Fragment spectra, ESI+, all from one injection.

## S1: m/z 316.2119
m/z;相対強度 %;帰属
62.0609;6;C2H8NO+
81.0706;9;C6H9+
84.0814;4;C5H10N+
102.0918;100;C5H12NO+
115.0392;5;C5H7O3+
123.1170;20;C9H15+ (C7H15NO5 lost)
128.1070;4;C7H14NO+ (C9H16O4 lost)
316.2116;68;precursor
-> Ion C16H30NO5+, likely [M+H]+ of C16H29NO5; structure open. Class: Fatty Acyls. Eluted at 1.1 min.
Chance of each structure for C16H29NO5 [M+H]+: COC(=O)CCC(=O)OCCN1C(C)(C)CC(O)CC1(C)C 0.11; CC1(C)CC(OC(=O)CCCC(=O)O)CC(C)(C)N1CCO (in silico) 0.03; COC(=O)CCC(=O)OC1CC(C)(C)N(CCO)C(C)(C)C1 (in silico) 0.03; not listed 0.83

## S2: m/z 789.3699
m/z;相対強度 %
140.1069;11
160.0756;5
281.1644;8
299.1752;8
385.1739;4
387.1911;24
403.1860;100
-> No annotation. Eluted at 1.2 min.

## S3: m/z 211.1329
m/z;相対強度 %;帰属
71.0500;11;C4H7O+ (C8H12O2 lost)
93.0704;20;C7H9+ (C5H10O3 lost)
95.0497;14;C6H7O+ (C6H12O2 lost)
99.0446;51;C5H7O2+ (C7H12O lost)
99.0810;13;C6H11O+ (C6H8O2 lost)
107.0859;11;C8H11+ (C4H8O3 lost)
109.0652;29;C7H9O+ (C5H10O2 lost)
133.1013;36;C10H13+ (C2H6O3 lost)
135.0805;30;C9H11O+ (C3H8O2 lost)
151.1117;12;C10H15O+ (C2H4O2 lost)
153.0911;100;C9H13O2+ (C3H6O lost)
175.1118;12;C12H15O+ (2 H2O lost)
193.1225;24;C12H17O2+ (H2O lost)
211.1317;20;precursor
-> Ion formula C12H19O3+; adduct and structure open. Eluted at 1.5 min.

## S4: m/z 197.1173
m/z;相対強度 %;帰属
91.0547;6;C7H7+ (C4H10O3 lost)
93.0705;13;C7H9+ (C4H8O3 lost)
105.0704;7;C8H9+ (C3H8O3 lost)
107.0859;41;C8H11+ (C3H6O3 lost)
119.0858;5;C9H11+ (C2H6O3 lost)
133.1012;40;C10H13+ (CH2O2 + H2O lost)
135.1169;49;C10H15+ (CH2O3 lost)
137.0596;6;C8H9O2+ (C3H8O lost)
137.0961;4;C9H13O+ (C2H4O2 lost)
151.1118;6;C10H15O+ (CH2O2 lost)
161.0962;28;C11H13O+ (2 H2O lost)
179.1066;100;C11H15O2+ (H2O lost)
197.1172;80;precursor
-> Putatively Loliolide (C11H16O3, [M+H]+): CC1(C)CC(O)CC2(C)OC(=O)C=C12. (Organoheterocyclic compounds / Benzofurans). Eluted at 1.6 min.

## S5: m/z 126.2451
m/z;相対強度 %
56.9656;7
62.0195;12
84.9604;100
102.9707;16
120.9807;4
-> No annotation. Eluted at 1.6 min.

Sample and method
Species: Tabernaemontana bovina
MS platform: Q Exactive
This injection: material: leaves; method: Q Exactive, reverse phase C18, ESI positive; extract: ethyl acetate (100%)
Data set: sdiv ecometabolomics toydataset
